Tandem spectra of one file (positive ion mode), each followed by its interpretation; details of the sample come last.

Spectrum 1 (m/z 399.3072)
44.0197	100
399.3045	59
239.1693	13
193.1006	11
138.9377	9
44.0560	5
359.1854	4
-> Unassigned. Eluted at 373 s.

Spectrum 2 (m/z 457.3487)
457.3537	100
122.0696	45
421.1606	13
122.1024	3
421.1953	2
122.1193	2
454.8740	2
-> No annotation. Eluted at 404 s.

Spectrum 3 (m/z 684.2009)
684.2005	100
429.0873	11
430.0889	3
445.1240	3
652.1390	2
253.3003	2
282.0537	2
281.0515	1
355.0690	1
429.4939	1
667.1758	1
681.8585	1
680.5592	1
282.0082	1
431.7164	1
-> Unknown. Eluted at 415 s.

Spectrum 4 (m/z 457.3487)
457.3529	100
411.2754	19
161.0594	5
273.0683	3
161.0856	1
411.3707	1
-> Not annotated. Eluted at 421 s.

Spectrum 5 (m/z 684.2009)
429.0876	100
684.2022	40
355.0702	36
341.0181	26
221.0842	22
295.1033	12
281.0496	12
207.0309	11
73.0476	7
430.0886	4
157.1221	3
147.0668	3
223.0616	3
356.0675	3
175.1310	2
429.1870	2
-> Unknown. Eluted at 423 s.

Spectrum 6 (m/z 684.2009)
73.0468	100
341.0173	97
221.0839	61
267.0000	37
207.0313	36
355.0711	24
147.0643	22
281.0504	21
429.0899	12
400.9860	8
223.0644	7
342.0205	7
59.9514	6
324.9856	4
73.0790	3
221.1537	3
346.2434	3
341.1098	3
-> Unassigned. Eluted at 426 s.

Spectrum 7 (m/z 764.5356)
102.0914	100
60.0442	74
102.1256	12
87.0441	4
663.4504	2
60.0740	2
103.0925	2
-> Not annotated. Eluted at 519 s.

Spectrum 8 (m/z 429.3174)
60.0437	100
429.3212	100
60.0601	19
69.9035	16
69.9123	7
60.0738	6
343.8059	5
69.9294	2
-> Unknown. Eluted at 525 s.

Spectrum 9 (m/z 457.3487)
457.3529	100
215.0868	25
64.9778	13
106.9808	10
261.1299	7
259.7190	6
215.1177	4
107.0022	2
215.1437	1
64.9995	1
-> No confident match or formula. Eluted at 577 s.

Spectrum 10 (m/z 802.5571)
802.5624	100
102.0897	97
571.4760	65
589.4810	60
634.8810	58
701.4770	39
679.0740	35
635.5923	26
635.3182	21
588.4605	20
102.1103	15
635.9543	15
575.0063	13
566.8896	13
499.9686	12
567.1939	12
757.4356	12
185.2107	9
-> No confident match or formula. Eluted at 585 s.

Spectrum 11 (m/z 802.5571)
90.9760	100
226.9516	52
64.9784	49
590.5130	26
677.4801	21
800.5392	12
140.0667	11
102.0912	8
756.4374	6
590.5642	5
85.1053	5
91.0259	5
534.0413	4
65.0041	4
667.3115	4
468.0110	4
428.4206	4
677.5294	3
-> Not annotated. Eluted at 585 s.

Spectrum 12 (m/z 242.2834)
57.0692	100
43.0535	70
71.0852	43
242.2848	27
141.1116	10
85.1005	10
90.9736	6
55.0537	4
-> Composition C16H36N+; not identified further. Class: Organonitrogen compounds. Confidence 1.00. Eluted at 586 s.
Peaks:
- 43.0535 C3H7+ (C13H29N lost)
- 55.0537 C4H7+ (C12H29N lost)
- 57.0692 C4H9+ (C12H27N lost)
- 71.0852 C5H11+ (C11H25N lost)
- 85.1005 C6H13+ (C10H23N lost)
- 242.2848 C16H36N+ (precursor)

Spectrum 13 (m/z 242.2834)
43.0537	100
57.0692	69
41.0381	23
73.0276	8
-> Composition C16H36N+; not identified further. Class: Organonitrogen compounds. Confidence 1.00. Eluted at 586 s.
Peaks:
- 41.0381 C3H5+
- 43.0537 C3H7+ (C13H29N lost)
- 57.0692 C4H9+ (C12H27N lost)

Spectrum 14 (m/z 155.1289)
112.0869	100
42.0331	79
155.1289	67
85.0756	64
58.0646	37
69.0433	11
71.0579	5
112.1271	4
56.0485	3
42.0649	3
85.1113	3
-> Ion C7H15N4+, likely [M+H]+ of C7H14N4; structure open. Confidence 0.96. Eluted at 586 s.
Peaks:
- 42.0331 C2H4N+ (C5H11N3 lost)
- 58.0646 C3H8N+ (C4H7N3 lost)
- 85.0756 C4H9N2+ (C3H6N2 lost)
- 112.0869 C5H10N3+ (C2H5N lost)
- 155.1289 C7H15N4+ (precursor)
Chance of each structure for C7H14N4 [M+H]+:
- 1,3,6,8-tetrazatricyclo[4.3.1.13,8]undecane, C1CN2CN3CN1CN(C2)C3, p=0.26
- 2-methyl-1,3,5,7-tetrazatricyclo[3.3.1.13,7]decane, CC1N2CN3CN(C2)CN1C3, p=0.09
- CN1CN2CC(=N)CN(C1)C2 (in silico), p=0.04
- other, p=0.61

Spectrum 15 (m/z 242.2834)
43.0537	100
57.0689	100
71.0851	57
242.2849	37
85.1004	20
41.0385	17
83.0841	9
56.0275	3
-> Composition C16H36N+; not identified further. Class: Organonitrogen compounds. Confidence 1.00. Eluted at 588 s.
Peaks:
- 41.0385 C3H5+
- 43.0537 C3H7+ (C13H29N lost)
- 57.0689 C4H9+ (C12H27N lost)
- 71.0851 C5H11+ (C11H25N lost)
- 85.1004 C6H13+ (C10H23N lost)
- 242.2849 C16H36N+ (precursor)

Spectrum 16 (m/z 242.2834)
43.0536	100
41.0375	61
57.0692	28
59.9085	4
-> Composition C16H36N+; not identified further. Class: Organonitrogen compounds. Confidence 1.00. Eluted at 588 s.
Peaks:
- 41.0375 C3H5+
- 43.0536 C3H7+ (C13H29N lost)
- 57.0692 C4H9+ (C12H27N lost)

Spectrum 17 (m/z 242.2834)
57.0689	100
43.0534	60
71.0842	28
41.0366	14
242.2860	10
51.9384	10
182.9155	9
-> Composition C16H36N+; not identified further. Class: Organonitrogen compounds. Confidence 1.00. Eluted at 590 s.
Peaks:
- 43.0534 C3H7+ (C13H29N lost)
- 57.0689 C4H9+ (C12H27N lost)
- 71.0842 C5H11+ (C11H25N lost)
- 242.2860 C16H36N+ (precursor)

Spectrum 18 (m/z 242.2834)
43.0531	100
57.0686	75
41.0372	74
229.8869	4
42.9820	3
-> Composition C16H36N+; not identified further. Class: Organonitrogen compounds. Confidence 1.00. Eluted at 590 s.
Peaks:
- 43.0531 C3H7+ (C13H29N lost)
- 57.0686 C4H9+ (C12H27N lost)

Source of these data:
Species: Thapsia garganica
Preparation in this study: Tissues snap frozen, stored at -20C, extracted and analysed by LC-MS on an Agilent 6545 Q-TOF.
Project: Thapsia Chemical Defense
Tags: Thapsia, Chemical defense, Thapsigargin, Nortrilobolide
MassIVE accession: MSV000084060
